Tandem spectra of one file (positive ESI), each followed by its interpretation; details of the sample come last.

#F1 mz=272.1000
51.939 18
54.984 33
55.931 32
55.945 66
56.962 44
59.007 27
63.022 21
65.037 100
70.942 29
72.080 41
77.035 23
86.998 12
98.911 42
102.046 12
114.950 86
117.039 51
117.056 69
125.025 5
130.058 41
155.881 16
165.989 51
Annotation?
Unknown. Retention time: 51 s.

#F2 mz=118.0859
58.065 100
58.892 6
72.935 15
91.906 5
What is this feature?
The ion is C5H12NO2+. Estimated probability 0.99. Retention time: 45 s.
Peak assignments: 58.065 C3H8N+ (loss of C2H4O2)

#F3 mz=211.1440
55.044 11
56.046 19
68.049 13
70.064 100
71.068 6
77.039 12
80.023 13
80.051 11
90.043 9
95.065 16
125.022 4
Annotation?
Likely formula C11H18N2O2 ([M+H]+, ion C11H19N2O2+). Likely class: Carboxylic acids and derivatives. Estimated probability 0.96. Retention time: 73 s.
Peak assignments: 68.049 C4H6N+ (loss of C7H13NO2) | 70.064 C4H8N+ (loss of C7H11NO2) | 77.039 C6H5+ (loss of C5H14N2O2) | 80.051 C5H6N+ (loss of C6H13NO2)
Candidates for C11H18N2O2 [M+H]+, with the chance of each: Cyclo(proline-leucine), CC(C)CC1NC(=O)C2CCCN2C1=O (0.33) | none of these (0.67)

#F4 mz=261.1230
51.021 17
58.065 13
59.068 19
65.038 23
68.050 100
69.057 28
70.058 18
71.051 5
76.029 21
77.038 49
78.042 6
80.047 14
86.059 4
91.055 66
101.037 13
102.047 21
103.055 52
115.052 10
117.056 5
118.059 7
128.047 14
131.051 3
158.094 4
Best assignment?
Likely formula C14H16N2O3 ([M+H]+, ion C14H17N2O3+). Likely class: Carboxylic acids and derivatives. Estimated probability 0.95. Retention time: 61 s.
Peak assignments: 51.021 C4H3+ | 58.065 C3H8N+ | 65.038 C5H5+ (loss of C9H12N2O3) | 68.050 C4H6N+ (loss of C10H11NO3) | 77.038 C6H5+ (loss of C8H12N2O3) | 86.059 C4H8NO+ (loss of C10H9NO2) | 91.055 C7H7+ (loss of C7H10N2O3) | 101.037 C8H5+ (loss of C6H12N2O3) | 103.055 C8H7+ (loss of C6H10N2O3) | 117.056 C5H9O3+ (loss of C9H8N2)
Candidates for C14H16N2O3 [M+H]+, with the chance of each: cyclo(Phe-4-Hyp), O=C1C(Cc2ccccc2)N=C(O)C2CC(O)CN12 (0.33) | cyclo(-L-Phe-D-6-Hyp), O=C1C(Cc2ccccc2)N=C(O)C2(O)CCCN12 (0.07) | CC12CCC(=O)N1C(Cc1ccccc1)C(=O)N2O (0.06) | O=C1NC(Cc2ccccc2)C(=O)N2CCC(O)C12 (0.05) | none of these (0.49)

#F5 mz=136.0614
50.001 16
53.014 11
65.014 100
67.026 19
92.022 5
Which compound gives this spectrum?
The ion is C5H6N5+. Estimated probability 1.00. Retention time: 28 s.
Peak assignments: 53.014 C2HN2+ (loss of C3H5N3) | 65.014 C3HN2+ (loss of C2H5N3)

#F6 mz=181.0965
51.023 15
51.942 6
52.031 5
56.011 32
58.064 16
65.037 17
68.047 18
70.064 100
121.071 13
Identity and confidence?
The ion is C9H13N2O2+. Estimated probability 1.00. Retention time: 34 s.
Peak assignments: 51.023 C4H3+ (loss of C5H10N2O2) | 58.064 C3H8N+ (loss of C6H5NO2) | 65.037 C5H5+ (loss of C4H8N2O2) | 70.064 C4H8N+ (loss of C5H5NO2)

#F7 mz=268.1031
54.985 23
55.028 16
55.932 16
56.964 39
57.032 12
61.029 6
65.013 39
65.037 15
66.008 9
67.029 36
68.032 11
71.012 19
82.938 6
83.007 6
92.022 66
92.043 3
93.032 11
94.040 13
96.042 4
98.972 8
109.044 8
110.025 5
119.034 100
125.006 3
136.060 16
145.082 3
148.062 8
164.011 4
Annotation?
Formula C10H13N5O4, ion [M+H]+. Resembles Adenosine (Nc1ncnc2c1ncn2C1OC(CO)C(O)C1O) but not peak for peak; possibly an isomer. (Nucleosides, nucleotides, and analogues > Purine nucleosides). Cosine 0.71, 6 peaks. Retention time: 28 s.
Peak assignments: 55.028 C2H3N2+ | 65.013 C3HN2+ | 67.029 C3H3N2+ | 71.012 C3H3O2+ (loss of C7H11N5O2)

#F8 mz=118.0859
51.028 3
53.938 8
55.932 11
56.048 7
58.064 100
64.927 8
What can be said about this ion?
The ion is C5H12NO2+. Estimated probability 0.92. Retention time: 46 s.
Peak assignments: 56.048 C3H6N+ (loss of C2H6O2) | 58.064 C3H8N+ (loss of C2H4O2)

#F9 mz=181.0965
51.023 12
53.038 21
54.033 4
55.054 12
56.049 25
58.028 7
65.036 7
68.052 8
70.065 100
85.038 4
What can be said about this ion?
The ion is C9H13N2O2+. Estimated probability 1.00. Retention time: 35 s.
Peak assignments: 51.023 C4H3+ (loss of C5H10N2O2) | 53.038 C4H5+ (loss of C5H8N2O2) | 55.054 C4H7+ (loss of C5H6N2O2) | 56.049 C3H6N+ (loss of C6H7NO2) | 58.028 C2H4NO+ (loss of C7H9NO) | 70.065 C4H8N+ (loss of C5H5NO2)

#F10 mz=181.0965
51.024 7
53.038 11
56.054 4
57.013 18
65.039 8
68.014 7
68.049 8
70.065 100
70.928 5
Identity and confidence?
The ion is C9H13N2O2+. Estimated probability 0.99. Retention time: 34 s.
Peak assignments: 51.024 C4H3+ (loss of C5H10N2O2) | 53.038 C4H5+ (loss of C5H8N2O2) | 65.039 C5H5+ (loss of C4H8N2O2) | 68.014 C3H2NO+ (loss of C6H11NO) | 68.049 C4H6N+ (loss of C5H7NO2) | 70.065 C4H8N+ (loss of C5H5NO2)

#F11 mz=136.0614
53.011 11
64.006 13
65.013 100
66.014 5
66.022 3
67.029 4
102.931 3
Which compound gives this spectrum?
The ion is C5H6N5+. Estimated probability 1.00. Retention time: 29 s.
Peak assignments: 65.013 C3HN2+ (loss of C2H5N3) | 67.029 C3H3N2+ (loss of C2H3N3)

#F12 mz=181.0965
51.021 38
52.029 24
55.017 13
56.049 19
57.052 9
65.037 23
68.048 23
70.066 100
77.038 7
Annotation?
The ion is C9H13N2O2+. Estimated probability 1.00. Retention time: 33 s.
Peak assignments: 51.021 C4H3+ (loss of C5H10N2O2) | 55.017 C3H3O+ (loss of C6H10N2O) | 56.049 C3H6N+ (loss of C6H7NO2) | 65.037 C5H5+ (loss of C4H8N2O2) | 68.048 C4H6N+ (loss of C5H7NO2) | 70.066 C4H8N+ (loss of C5H5NO2) | 77.038 C6H5+ (loss of C3H8N2O2)

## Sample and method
Species: Antarctic bacteria
Acquired on: Agilent QTOF
Sample: medium: CGA
Dataset: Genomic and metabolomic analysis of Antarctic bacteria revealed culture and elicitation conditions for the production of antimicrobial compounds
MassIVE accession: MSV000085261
